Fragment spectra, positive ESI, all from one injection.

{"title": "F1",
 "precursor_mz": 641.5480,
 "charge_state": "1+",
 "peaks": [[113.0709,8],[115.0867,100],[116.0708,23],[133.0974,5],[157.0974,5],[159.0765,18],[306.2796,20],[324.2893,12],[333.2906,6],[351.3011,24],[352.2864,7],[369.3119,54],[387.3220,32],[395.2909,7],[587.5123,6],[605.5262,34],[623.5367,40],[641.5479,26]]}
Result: C37H73N2O6+; most likely C37H72N2O6 as [M+H]+. No structure assigned. Elutes at 9.4 min.
Possible structures for C37H72N2O6 [M+H]+ (probability): CCCCCCCCCCCCCC(O)CC(=O)OC(CCCCCCCCCCCCC)CC(=O)NC(CCCN)C(=O)O (in silico): 0.09; CC(C)CCCCCCCCCCC(O)CC(=O)OC(CCCCCCCCCCC(C)C)CC(=O)NC(CCCN)C(=O)O (in silico): 0.04; not listed: 0.87
Peak formulas, by exact mass: 113.0709 C5H9N2O+; 115.0867 C5H11N2O+; 116.0708 C5H10NO2+; 133.0974 C5H13N2O2+; 157.0974 C7H13N2O2+; 159.0765 C6H11N2O3+; 306.2796 C20H36NO+; 324.2893 C20H38NO2+; 333.2906 C21H37N2O+; 351.3011 C21H39N2O2+; 352.2864 C21H38NO3+; 369.3119 C21H41N2O3+; 387.3220 C21H43N2O4+; 605.5262 C37H69N2O4+; 623.5367 C37H71N2O5+; 641.5479 C37H73N2O6+ precursor

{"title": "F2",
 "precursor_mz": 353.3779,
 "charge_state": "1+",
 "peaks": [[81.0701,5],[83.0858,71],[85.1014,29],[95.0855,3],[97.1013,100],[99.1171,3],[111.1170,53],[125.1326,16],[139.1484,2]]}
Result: Ion formula C24H49O+; adduct and structure open. Elutes at 9.2 min.
Peak formulas, by exact mass: 81.0701 C6H9+; 83.0858 C6H11+; 85.1014 C6H13+; 97.1013 C7H13+; 111.1170 C8H15+; 125.1326 C9H17+

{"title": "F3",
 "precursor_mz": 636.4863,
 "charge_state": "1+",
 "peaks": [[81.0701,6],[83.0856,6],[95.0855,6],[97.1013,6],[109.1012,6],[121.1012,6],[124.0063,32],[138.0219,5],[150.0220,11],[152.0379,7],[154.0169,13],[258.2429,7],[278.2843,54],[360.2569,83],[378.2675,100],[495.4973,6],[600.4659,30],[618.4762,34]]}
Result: C34H70NO7S+; most likely C34H69NO7S as [M+H]+. No structure assigned. Elutes at 8.4 min.
Peak formulas, by exact mass: 81.0701 C6H9+; 83.0856 C6H11+; 95.0855 C7H11+; 97.1013 C7H13+; 109.1012 C8H13+; 121.1012 C9H13+; 124.0063 C2H6NO3S+; 138.0219 C3H8NO3S+; 150.0220 C4H8NO3S+; 152.0379 C4H10NO3S+; 154.0169 C3H8NO4S+; 258.2429 C15H32NO2+; 278.2843 C19H36N+; 360.2569 C19H38NO3S+; 378.2675 C19H40NO4S+; 495.4973 C33H67S+; 600.4659 C34H66NO5S+; 618.4762 C34H68NO6S+

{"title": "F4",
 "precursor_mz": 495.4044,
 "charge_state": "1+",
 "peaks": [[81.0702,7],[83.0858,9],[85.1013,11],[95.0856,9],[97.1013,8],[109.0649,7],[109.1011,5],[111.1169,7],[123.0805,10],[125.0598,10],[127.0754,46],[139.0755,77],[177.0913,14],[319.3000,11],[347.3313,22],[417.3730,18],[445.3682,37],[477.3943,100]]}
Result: Ion formula C30H55O5+; adduct and structure open. Elutes at 8.9 min.
Peak formulas, by exact mass: 81.0702 C6H9+; 83.0858 C6H11+; 85.1013 C6H13+; 95.0856 C7H11+; 97.1013 C7H13+; 109.0649 C7H9O+; 109.1011 C8H13+; 111.1169 C8H15+; 123.0805 C8H11O+; 125.0598 C7H9O2+; 127.0754 C7H11O2+; 139.0755 C8H11O2+; 177.0913 C11H13O2+; 319.3000 C22H39O+; 347.3313 C24H43O+; 417.3730 C28H49O2+; 445.3682 C29H49O3+; 477.3943 C30H53O4+

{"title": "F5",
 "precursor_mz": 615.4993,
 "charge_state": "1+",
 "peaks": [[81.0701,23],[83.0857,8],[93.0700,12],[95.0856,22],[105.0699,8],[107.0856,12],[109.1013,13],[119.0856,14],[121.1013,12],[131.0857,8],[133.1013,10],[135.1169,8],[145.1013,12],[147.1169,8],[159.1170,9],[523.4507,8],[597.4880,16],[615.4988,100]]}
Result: Ion formula C39H67O5+; adduct and structure open. Elutes at 8.9 min.
Peak formulas, by exact mass: 81.0701 C6H9+; 83.0857 C6H11+; 93.0700 C7H9+; 95.0856 C7H11+; 105.0699 C8H9+; 107.0856 C8H11+; 109.1013 C8H13+; 119.0856 C9H11+; 121.1013 C9H13+; 131.0857 C10H11+; 133.1013 C10H13+; 135.1169 C10H15+; 145.1013 C11H13+; 147.1169 C11H15+; 159.1170 C12H15+; 523.4507 C36H59O2+; 597.4880 C39H65O4+; 615.4988 C39H67O5+ precursor

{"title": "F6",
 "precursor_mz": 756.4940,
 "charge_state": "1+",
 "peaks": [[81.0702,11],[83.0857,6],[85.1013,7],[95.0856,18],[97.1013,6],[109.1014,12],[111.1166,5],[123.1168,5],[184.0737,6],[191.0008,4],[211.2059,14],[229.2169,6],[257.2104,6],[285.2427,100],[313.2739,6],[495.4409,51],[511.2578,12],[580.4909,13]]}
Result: SQDG 14:0_14:0, C37H70O12S, [M+NH4]+; sulfoquinovosyldiacylglycerol by its class-specific fragments. Elutes at 8.5 min.
Peak formulas, by exact mass: 81.0702 C6H9+; 83.0857 C6H11+; 85.1013 C6H13+; 95.0856 C7H11+; 97.1013 C7H13+; 109.1014 C8H13+; 111.1166 C8H15+; 123.1168 C9H15+; 211.2059 C14H27O+; 229.2169 C14H29O2+; 257.2104 C15H29O3+; 285.2427 C17H33O3+; 313.2739 C19H37O3+; 495.4409 C31H59O4+; 511.2578 C23H43O10S+

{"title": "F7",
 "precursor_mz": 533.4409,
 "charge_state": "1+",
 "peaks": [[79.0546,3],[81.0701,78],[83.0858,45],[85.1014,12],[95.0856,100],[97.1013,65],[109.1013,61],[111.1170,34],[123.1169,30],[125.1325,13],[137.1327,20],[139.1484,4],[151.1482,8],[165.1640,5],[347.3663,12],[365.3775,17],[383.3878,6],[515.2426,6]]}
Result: C30H61O7+; most likely C30H60O7 as [M+H]+. No structure assigned. Likely class: Fatty Acyls. Elutes at 8.6 min.
Peak formulas, by exact mass: 81.0701 C6H9+; 83.0858 C6H11+; 85.1014 C6H13+; 95.0856 C7H11+; 97.1013 C7H13+; 109.1013 C8H13+; 111.1170 C8H15+; 123.1169 C9H15+; 125.1325 C9H17+; 137.1327 C10H17+; 151.1482 C11H19+; 165.1640 C12H21+; 365.3775 C25H49O+; 383.3878 C25H51O2+

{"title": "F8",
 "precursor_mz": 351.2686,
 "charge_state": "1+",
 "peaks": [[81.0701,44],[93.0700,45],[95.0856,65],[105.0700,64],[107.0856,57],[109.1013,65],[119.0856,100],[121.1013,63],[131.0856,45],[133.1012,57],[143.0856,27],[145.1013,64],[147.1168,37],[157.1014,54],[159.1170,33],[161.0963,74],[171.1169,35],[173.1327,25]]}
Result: Ion formula C25H35O+; adduct and structure open. Elutes at 9.1 min.
Peak formulas, by exact mass: 81.0701 C6H9+; 93.0700 C7H9+; 95.0856 C7H11+; 105.0700 C8H9+; 107.0856 C8H11+; 109.1013 C8H13+; 119.0856 C9H11+; 121.1013 C9H13+; 131.0856 C10H11+; 133.1012 C10H13+; 143.0856 C11H11+; 145.1013 C11H13+; 147.1168 C11H15+; 157.1014 C12H13+; 159.1170 C12H15+; 161.0963 C11H13O+; 171.1169 C13H15+; 173.1327 C13H17+

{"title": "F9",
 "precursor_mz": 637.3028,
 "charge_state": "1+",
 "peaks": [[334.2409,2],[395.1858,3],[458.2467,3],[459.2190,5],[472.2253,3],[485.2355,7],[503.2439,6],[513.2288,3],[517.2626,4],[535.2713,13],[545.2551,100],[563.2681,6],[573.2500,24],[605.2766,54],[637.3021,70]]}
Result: C37H41N4O6+; most likely C37H40N4O6 as [M+H]+. No structure assigned. Elutes at 8.7 min.
Possible structures for C37H40N4O6 [M+H]+ (probability): C=Cc1c(C)c2cc3nc(c(CC(=O)OC)c4nc(cc5[nH]c(cc1[nH]2)c(C)c5CC)C(C)=C4C(=O)OC)C(=CCC(=O)OC)C3C: 0.26; C=Cc1c(C)c2cc3nc(c(CCC(=O)OC)c4nc(cc5[nH]c(cc1[nH]2)c(C)c5CC)C(C)=C4C(=O)OC)C(CCC(=O)O)=C3C: 0.03; not listed: 0.71
Peak formulas, by exact mass: 535.2713 C33H35N4O3+; 545.2551 C34H33N4O3+; 563.2681 C34H35N4O4+; 573.2500 C35H33N4O4+; 605.2766 C36H37N4O5+; 637.3021 C37H41N4O6+ precursor

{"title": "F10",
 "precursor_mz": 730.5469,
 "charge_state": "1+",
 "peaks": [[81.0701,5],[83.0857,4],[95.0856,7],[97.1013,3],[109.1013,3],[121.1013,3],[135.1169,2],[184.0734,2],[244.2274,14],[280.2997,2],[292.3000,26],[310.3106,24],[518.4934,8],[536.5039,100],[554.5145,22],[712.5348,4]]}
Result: C40H76NO10+; most likely C40H75NO10 as [M+H]+. No structure assigned. Elutes at 8.9 min.
Possible structures for C40H75NO10 [M+H]+ (probability): CCCCCCC=CCCCCCCCCCC(O)C(COC1OC(C(=O)O)C(O)C(O)C1O)NC(=O)C(O)CCCCCCCCCCCC: 0.45; not listed: 0.55
Peak formulas, by exact mass: 81.0701 C6H9+; 95.0856 C7H11+; 244.2274 C14H30NO2+; 292.3000 C20H38N+; 310.3106 C20H40NO+; 518.4934 C34H64NO2+; 536.5039 C34H66NO3+; 554.5145 C34H68NO4+

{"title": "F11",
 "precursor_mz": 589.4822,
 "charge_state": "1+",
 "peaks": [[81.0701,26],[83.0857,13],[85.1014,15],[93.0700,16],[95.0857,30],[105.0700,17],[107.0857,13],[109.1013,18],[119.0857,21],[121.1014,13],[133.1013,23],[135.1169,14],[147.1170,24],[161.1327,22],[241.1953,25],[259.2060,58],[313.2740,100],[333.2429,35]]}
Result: Ion formula C37H65O5+; adduct and structure open. Elutes at 9.0 min.
Peak formulas, by exact mass: 81.0701 C6H9+; 83.0857 C6H11+; 85.1014 C6H13+; 93.0700 C7H9+; 95.0857 C7H11+; 105.0700 C8H9+; 107.0857 C8H11+; 109.1013 C8H13+; 119.0857 C9H11+; 121.1014 C9H13+; 133.1013 C10H13+; 135.1169 C10H15+; 147.1170 C11H15+; 161.1327 C12H17+; 241.1953 C18H25+; 259.2060 C18H27O+; 313.2740 C19H37O3+; 333.2429 C21H33O3+

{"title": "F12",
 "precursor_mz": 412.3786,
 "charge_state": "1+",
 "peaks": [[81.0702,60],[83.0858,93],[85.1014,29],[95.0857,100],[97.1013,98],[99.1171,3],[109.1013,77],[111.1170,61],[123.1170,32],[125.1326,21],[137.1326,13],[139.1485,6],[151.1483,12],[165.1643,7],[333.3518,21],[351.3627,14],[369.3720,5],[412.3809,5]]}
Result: Ion formula C25H50NO3+; adduct and structure open. Likely class: Fatty Acyls. Elutes at 9.2 min.
Peak formulas, by exact mass: 81.0702 C6H9+; 83.0858 C6H11+; 85.1014 C6H13+; 95.0857 C7H11+; 97.1013 C7H13+; 109.1013 C8H13+; 111.1170 C8H15+; 123.1170 C9H15+; 125.1326 C9H17+; 137.1326 C10H17+; 139.1485 C10H19+; 151.1483 C11H19+; 165.1643 C12H21+; 333.3518 C24H45+; 351.3627 C24H47O+; 369.3720 C24H49O2+; 412.3809 C25H50NO3+ precursor

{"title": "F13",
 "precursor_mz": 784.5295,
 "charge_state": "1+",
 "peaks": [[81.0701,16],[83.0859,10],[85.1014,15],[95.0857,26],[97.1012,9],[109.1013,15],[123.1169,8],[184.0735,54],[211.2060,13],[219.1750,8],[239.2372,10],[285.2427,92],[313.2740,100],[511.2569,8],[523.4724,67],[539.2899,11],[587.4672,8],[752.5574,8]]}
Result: Formula only (level 4): ion C39H78NO12S+; adduct uncertain. Elutes at 9.2 min.
Peak formulas, by exact mass: 81.0701 C6H9+; 83.0859 C6H11+; 85.1014 C6H13+; 95.0857 C7H11+; 97.1012 C7H13+; 109.1013 C8H13+; 123.1169 C9H15+; 184.0735 C9H12O4+•; 211.2060 C14H27O+; 219.1750 C15H23O+; 239.2372 C16H31O+; 285.2427 C17H33O3+; 313.2740 C19H37O3+; 511.2569 C23H43O10S+; 523.4724 C33H63O4+; 539.2899 C25H47O10S+; 587.4672 C37H63O5+

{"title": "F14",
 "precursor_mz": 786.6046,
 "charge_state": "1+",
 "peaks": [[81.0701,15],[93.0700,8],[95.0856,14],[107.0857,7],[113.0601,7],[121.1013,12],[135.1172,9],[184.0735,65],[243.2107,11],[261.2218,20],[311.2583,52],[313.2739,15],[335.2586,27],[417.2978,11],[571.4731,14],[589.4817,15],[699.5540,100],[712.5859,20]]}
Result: Level 3: PC 36:2 | C44H84NO8P | [M+H]+. Elutes at 8.7 min.
Peak formulas, by exact mass: 81.0701 C6H9+; 93.0700 C7H9+; 95.0856 C7H11+; 107.0857 C8H11+; 113.0601 C6H9O2+; 121.1013 C9H13+; 135.1172 C10H15+; 184.0735 C5H15NO4P+; 243.2107 C18H27+; 261.2218 C18H29O+; 311.2583 C19H35O3+; 313.2739 C19H37O3+; 335.2586 C21H35O3+; 589.4817 C37H65O5+

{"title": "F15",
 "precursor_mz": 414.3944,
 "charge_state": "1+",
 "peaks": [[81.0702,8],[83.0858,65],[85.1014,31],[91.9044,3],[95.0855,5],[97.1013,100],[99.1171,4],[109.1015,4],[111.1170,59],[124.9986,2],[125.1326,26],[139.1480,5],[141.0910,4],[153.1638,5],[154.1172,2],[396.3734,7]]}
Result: Ion formula C25H52NO3+; adduct and structure open. Elutes at 9.1 min.
Peak formulas, by exact mass: 81.0702 C6H9+; 83.0858 C6H11+; 85.1014 C6H13+; 95.0855 C7H11+; 97.1013 C7H13+; 111.1170 C8H15+; 125.1326 C9H17+; 139.1480 C10H19+; 141.0910 C8H13O2+; 153.1638 C11H21+

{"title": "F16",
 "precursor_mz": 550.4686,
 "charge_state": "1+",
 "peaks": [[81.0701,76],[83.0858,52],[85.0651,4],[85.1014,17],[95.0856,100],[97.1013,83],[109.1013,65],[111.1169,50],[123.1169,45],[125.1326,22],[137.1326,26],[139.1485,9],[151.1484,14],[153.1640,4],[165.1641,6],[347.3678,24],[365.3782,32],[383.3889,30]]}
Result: C30H64NO7+; most likely C30H60O7 as [M+NH4]+. No structure assigned. Likely class: Fatty Acyls. Elutes at 8.6 min.
Peak formulas, by exact mass: 81.0701 C6H9+; 83.0858 C6H11+; 85.0651 C5H9O+; 85.1014 C6H13+; 95.0856 C7H11+; 97.1013 C7H13+; 109.1013 C8H13+; 111.1169 C8H15+; 123.1169 C9H15+; 125.1326 C9H17+; 137.1326 C10H17+; 139.1485 C10H19+; 151.1484 C11H19+; 165.1641 C12H21+; 383.3889 C25H51O2+

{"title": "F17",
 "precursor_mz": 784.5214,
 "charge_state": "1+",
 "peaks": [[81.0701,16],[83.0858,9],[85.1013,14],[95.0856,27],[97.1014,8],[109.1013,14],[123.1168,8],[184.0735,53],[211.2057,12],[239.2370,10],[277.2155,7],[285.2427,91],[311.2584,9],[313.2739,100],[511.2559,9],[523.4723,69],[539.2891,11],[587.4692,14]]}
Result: Lipid: SQDG 14:0_16:0 (C39H74O12S, [M+NH4]+). Elutes at 9.1 min.
Peak formulas, by exact mass: 81.0701 C6H9+; 83.0858 C6H11+; 85.1013 C6H13+; 95.0856 C7H11+; 97.1014 C7H13+; 109.1013 C8H13+; 123.1168 C9H15+; 211.2057 C14H27O+; 239.2370 C16H31O+; 277.2155 C18H29O2+; 285.2427 C17H33O3+; 311.2584 C19H35O3+; 313.2739 C19H37O3+; 511.2559 C23H43O10S+; 523.4723 C33H63O4+; 539.2891 C25H47O10S+

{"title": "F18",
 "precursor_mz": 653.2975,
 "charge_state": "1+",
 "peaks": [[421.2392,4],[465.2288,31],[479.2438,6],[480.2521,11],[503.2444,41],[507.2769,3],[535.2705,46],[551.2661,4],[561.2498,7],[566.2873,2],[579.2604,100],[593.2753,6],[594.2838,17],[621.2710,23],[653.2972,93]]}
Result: C37H41N4O7+; most likely C37H40N4O7 as [M+H]+. No structure assigned. Elutes at 9.0 min.
Possible structures for C37H40N4O7 [M+H]+ (probability): C=Cc1c(C)c2cc3nc(c4c5nc(cc6[nH]c(cc1[nH]2)c(C)c6CC)C(C)=C5C(=O)OC4(OC)C(=O)OC)C(CCC(=O)OC)C3C: 0.22; C=Cc1c2[nH]c(c1C)C=C1N=C(C(=C(O)C(=O)OC)C3=NC(=CC4=NC(=C2)C(C)=C4CC)C(C)=C3C(=O)OC)C(CCC(=O)OC)C1C: 0.22; CCC1=C(C=O)c2cc3[nH]c(cc4nc(c5c6[nH]c(cc1n2)c(C)c6C(=O)C5(OC)C(=O)OC)C(CCC(=O)OC)C4C)c(C)c3CC (in silico): 0.03; not listed: 0.53
Peak formulas, by exact mass: 551.2661 C33H35N4O4+; 561.2498 C34H33N4O4+; 579.2604 C34H35N4O5+; 593.2753 C35H37N4O5+; 621.2710 C36H37N4O6+; 653.2972 C37H41N4O7+ precursor

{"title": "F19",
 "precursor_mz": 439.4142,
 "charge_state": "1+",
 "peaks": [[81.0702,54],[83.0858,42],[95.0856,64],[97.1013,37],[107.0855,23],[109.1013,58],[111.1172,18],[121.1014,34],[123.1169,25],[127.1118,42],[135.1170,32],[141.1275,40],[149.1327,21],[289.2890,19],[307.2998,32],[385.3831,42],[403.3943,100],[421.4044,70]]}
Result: Ion formula C28H55O3+; adduct and structure open. Elutes at 9.0 min.
Peak formulas, by exact mass: 81.0702 C6H9+; 83.0858 C6H11+; 95.0856 C7H11+; 97.1013 C7H13+; 107.0855 C8H11+; 109.1013 C8H13+; 111.1172 C8H15+; 121.1014 C9H13+; 123.1169 C9H15+; 127.1118 C8H15O+; 135.1170 C10H15+; 141.1275 C9H17O+; 149.1327 C11H17+; 307.2998 C21H39O+; 385.3831 C28H49+; 403.3943 C28H51O+; 421.4044 C28H53O2+

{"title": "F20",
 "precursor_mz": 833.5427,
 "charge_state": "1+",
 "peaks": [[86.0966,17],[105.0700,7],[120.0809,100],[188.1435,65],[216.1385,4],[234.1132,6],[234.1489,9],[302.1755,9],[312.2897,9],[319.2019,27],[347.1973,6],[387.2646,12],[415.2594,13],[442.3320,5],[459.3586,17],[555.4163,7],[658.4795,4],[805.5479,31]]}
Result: C48H73N4O8+; most likely C48H72N4O8 as [M+H]+. No structure assigned. Likely class: Peptidomimetics. Elutes at 9.4 min.
Peak formulas, by exact mass: 86.0966 C5H12N+; 105.0700 C8H9+; 120.0809 C8H10N+; 188.1435 C13H18N+; 216.1385 C14H18NO+; 234.1132 C13H16NO3+; 234.1489 C14H20NO2+; 302.1755 C18H24NO3+; 312.2897 C19H38NO2+; 319.2019 C18H27N2O3+; 347.1973 C19H27N2O4+; 387.2646 C23H35N2O3+; 415.2594 C24H35N2O4+; 442.3320 C28H44NO3+; 459.3586 C28H47N2O3+; 555.4163 C34H55N2O4+; 658.4795 C38H64N3O6+; 805.5479 C47H73N4O7+

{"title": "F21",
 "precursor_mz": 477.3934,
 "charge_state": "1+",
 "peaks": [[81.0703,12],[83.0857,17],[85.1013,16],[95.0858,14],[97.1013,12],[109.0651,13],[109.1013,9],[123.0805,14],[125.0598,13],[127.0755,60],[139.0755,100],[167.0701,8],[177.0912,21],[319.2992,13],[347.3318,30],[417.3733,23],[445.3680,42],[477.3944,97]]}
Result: Ion formula C30H53O4+; adduct and structure open. Elutes at 8.9 min.
Peak formulas, by exact mass: 81.0703 C6H9+; 83.0857 C6H11+; 85.1013 C6H13+; 95.0858 C7H11+; 97.1013 C7H13+; 109.0651 C7H9O+; 109.1013 C8H13+; 123.0805 C8H11O+; 125.0598 C7H9O2+; 127.0755 C7H11O2+; 139.0755 C8H11O2+; 167.0701 C9H11O3+; 177.0912 C11H13O2+; 319.2992 C22H39O+; 347.3318 C24H43O+; 417.3733 C28H49O2+; 445.3680 C29H49O3+; 477.3944 C30H53O4+ precursor

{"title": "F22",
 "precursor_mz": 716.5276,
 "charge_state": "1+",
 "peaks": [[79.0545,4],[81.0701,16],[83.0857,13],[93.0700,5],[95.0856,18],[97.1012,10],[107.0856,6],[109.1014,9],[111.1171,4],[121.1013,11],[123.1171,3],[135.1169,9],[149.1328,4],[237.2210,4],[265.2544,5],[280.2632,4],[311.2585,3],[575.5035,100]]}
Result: PE 34:2, C39H74NO8P, [M+H]+ (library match). Elutes at 8.7 min.
Peak formulas, by exact mass: 93.0700 C7H9+; 95.0856 C7H11+; 97.1012 C7H13+; 107.0856 C8H11+; 109.1014 C8H13+; 111.1171 C8H15+; 121.1013 C9H13+; 123.1171 C9H15+; 135.1169 C10H15+; 149.1328 C11H17+; 237.2210 C16H29O+; 280.2632 C18H34NO+; 311.2585 C19H35O3+; 575.5035 C37H67O4+

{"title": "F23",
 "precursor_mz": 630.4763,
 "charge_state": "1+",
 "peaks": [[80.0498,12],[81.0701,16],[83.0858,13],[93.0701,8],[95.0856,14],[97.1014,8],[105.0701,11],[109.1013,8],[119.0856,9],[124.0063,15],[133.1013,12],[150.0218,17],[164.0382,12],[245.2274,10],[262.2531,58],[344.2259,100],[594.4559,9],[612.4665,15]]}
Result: C35H68NO6S+; most likely C35H67NO6S as [M+H]+. No structure assigned. Elutes at 8.8 min.
Possible structures for C35H67NO6S [M+H]+ (probability): CCCCCCCCCC=CCCC=CC(O)C(CS(=O)(=O)O)NC(=O)C(O)CCCCCCCCCCCCCCC: 0.30; CCCCCCCCCC=CCCC=CC(O)C(CS(=O)(=O)O)NC(=O)C(O)CCCCCCCCCCCCC(C)C (in silico): 0.03; not listed: 0.67
Peak formulas, by exact mass: 80.0498 C5H6N+; 81.0701 C6H9+; 83.0858 C6H11+; 93.0701 C7H9+; 95.0856 C7H11+; 97.1014 C7H13+; 105.0701 C8H9+; 109.1013 C8H13+; 119.0856 C9H11+; 124.0063 C2H6NO3S+; 133.1013 C10H13+; 150.0218 C4H8NO3S+; 164.0382 C5H10NO3S+; 245.2274 C18H29+; 262.2531 C18H32N+; 344.2259 C18H34NO3S+; 594.4559 C35H64NO4S+; 612.4665 C35H66NO5S+

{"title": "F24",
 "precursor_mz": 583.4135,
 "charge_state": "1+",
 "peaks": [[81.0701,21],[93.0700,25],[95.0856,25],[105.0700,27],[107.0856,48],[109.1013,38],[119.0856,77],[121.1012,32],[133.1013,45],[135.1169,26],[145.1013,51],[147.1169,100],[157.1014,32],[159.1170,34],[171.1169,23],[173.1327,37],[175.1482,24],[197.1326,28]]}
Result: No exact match. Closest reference: Astaxanthin, CC(C=CC=C(C)C=CC1C(C)C(=O)C(=O)CC1(C)C)=CC=CC=C(C)C=CC=C(C)C=CC1C(C)C(=O)C(=O)CC1(C)C ([M+H]+ 597.3938), shifted by -13.9793 (+H2 -O). That gives C40H54O3 ([M+H]+). Suggests a carbonyl reduced to CH2. Treat the relationship as a lead only. Elutes at 8.6 min.
Peak formulas, by exact mass: 81.0701 C6H9+; 93.0700 C7H9+; 95.0856 C7H11+; 105.0700 C8H9+; 107.0856 C8H11+; 109.1013 C8H13+; 119.0856 C9H11+; 121.1012 C9H13+; 133.1013 C10H13+; 135.1169 C10H15+; 145.1013 C11H13+; 147.1169 C11H15+; 157.1014 C12H13+; 159.1170 C12H15+; 171.1169 C13H15+; 173.1327 C13H17+; 175.1482 C13H19+; 197.1326 C15H17+

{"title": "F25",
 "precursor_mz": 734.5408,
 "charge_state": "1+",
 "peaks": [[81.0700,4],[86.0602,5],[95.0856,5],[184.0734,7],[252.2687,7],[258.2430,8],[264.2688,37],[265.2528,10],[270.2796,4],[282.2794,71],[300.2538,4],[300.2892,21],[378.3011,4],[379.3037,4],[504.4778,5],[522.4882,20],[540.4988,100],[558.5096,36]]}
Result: C39H76NO11+; most likely C39H75NO11 as [M+H]+. No structure assigned. Elutes at 8.7 min.
Possible structures for C39H75NO11 [M+H]+ (probability): CCCCCCCCCCCCCCC(O)C(O)C(COC1OC(C(=O)O)C(O)C(O)C1O)NC(=O)C(O)CCCCCCCCCCCCC (in silico): 0.19; not listed: 0.81
Peak formulas, by exact mass: 81.0700 C6H9+; 86.0602 C4H8NO+; 95.0856 C7H11+; 252.2687 C17H34N+; 258.2430 C15H32NO2+; 264.2688 C18H34N+; 265.2528 C18H33O+; 270.2796 C17H36NO+; 282.2794 C18H36NO+; 300.2892 C18H38NO2+; 378.3011 C23H40NO3+; 504.4778 C33H62NO2+; 522.4882 C33H64NO3+; 540.4988 C33H66NO4+; 558.5096 C33H68NO5+

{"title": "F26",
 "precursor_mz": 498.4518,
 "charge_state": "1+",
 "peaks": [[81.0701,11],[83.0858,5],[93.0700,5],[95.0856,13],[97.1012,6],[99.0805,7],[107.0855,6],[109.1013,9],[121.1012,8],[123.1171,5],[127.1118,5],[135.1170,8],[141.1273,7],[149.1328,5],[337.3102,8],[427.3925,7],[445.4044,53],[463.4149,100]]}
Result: C30H60NO4+; most likely C30H56O4 as [M+NH4]+. No structure assigned. Elutes at 9.3 min.
Possible structures for C30H56O4 [M+NH4]+ (probability): CCCCCC(=O)CCCC(=O)CCCCCCCCCCCCCCCCCCCC(=O)O (in silico): 0.07; CCCCCCCCCCCCCCCCC(C)C1OC1CC1CC1CC(O)C(CC)C(=O)O: 0.03; not listed: 0.90
Peak formulas, by exact mass: 81.0701 C6H9+; 83.0858 C6H11+; 93.0700 C7H9+; 95.0856 C7H11+; 97.1012 C7H13+; 99.0805 C6H11O+; 107.0855 C8H11+; 109.1013 C8H13+; 121.1012 C9H13+; 123.1171 C9H15+; 127.1118 C8H15O+; 135.1170 C10H15+; 141.1273 C9H17O+; 149.1328 C11H17+; 337.3102 C22H41O2+; 427.3925 C30H51O+; 445.4044 C30H53O2+; 463.4149 C30H55O3+

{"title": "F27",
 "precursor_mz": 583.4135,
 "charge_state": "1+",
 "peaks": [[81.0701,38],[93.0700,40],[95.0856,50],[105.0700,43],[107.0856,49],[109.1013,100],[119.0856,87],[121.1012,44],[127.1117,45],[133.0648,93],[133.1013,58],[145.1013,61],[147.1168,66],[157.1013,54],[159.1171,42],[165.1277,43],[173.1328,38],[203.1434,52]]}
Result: Level 3: related to the [M+H]+ ion of Astaxanthin, CC(C=CC=C(C)C=CC1C(C)C(=O)C(=O)CC1(C)C)=CC=CC=C(C)C=CC=C(C)C=CC1C(C)C(=O)C(=O)CC1(C)C, with +H2 -O (-13.9793 Da). So [M+H]+ of C40H54O3. The formula is firmer than the structure. Elutes at 9.1 min.
Peak formulas, by exact mass: 81.0701 C6H9+; 93.0700 C7H9+; 95.0856 C7H11+; 105.0700 C8H9+; 107.0856 C8H11+; 109.1013 C8H13+; 119.0856 C9H11+; 121.1012 C9H13+; 133.0648 C9H9O+; 133.1013 C10H13+; 145.1013 C11H13+; 147.1168 C11H15+; 157.1013 C12H13+; 159.1171 C12H15+; 173.1328 C13H17+

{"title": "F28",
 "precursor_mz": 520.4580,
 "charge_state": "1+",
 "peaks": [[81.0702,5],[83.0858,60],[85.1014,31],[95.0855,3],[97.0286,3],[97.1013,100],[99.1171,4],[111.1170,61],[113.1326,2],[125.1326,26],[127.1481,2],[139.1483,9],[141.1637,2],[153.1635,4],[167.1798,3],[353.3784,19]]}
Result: C29H62NO6+; most likely C29H58O6 as [M+NH4]+. No structure assigned. Elutes at 9.2 min.
Peak formulas, by exact mass: 81.0702 C6H9+; 83.0858 C6H11+; 85.1014 C6H13+; 97.1013 C7H13+; 99.1171 C7H15+; 111.1170 C8H15+; 125.1326 C9H17+; 139.1483 C10H19+; 353.3784 C24H49O+

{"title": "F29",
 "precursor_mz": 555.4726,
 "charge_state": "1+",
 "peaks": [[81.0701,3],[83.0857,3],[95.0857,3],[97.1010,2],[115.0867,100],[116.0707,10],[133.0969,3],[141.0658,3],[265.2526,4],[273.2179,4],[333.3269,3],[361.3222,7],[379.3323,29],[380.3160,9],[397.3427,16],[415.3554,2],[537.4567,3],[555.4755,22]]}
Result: C32H63N2O5+; most likely C32H62N2O5 as [M+H]+. No structure assigned. Elutes at 8.9 min.
Peak formulas, by exact mass: 115.0867 C5H11N2O+; 116.0707 C5H10NO2+; 265.2526 C18H33O+; 379.3323 C23H43N2O2+; 380.3160 C23H42NO3+; 397.3427 C23H45N2O3+; 555.4755 C32H63N2O5+ precursor

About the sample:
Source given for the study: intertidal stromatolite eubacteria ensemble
Instrument: Q Exactive
Preparation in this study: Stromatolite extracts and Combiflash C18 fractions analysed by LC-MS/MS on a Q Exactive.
Material: stromatolite
Flag: 7
Setting: intertidal pool
Title: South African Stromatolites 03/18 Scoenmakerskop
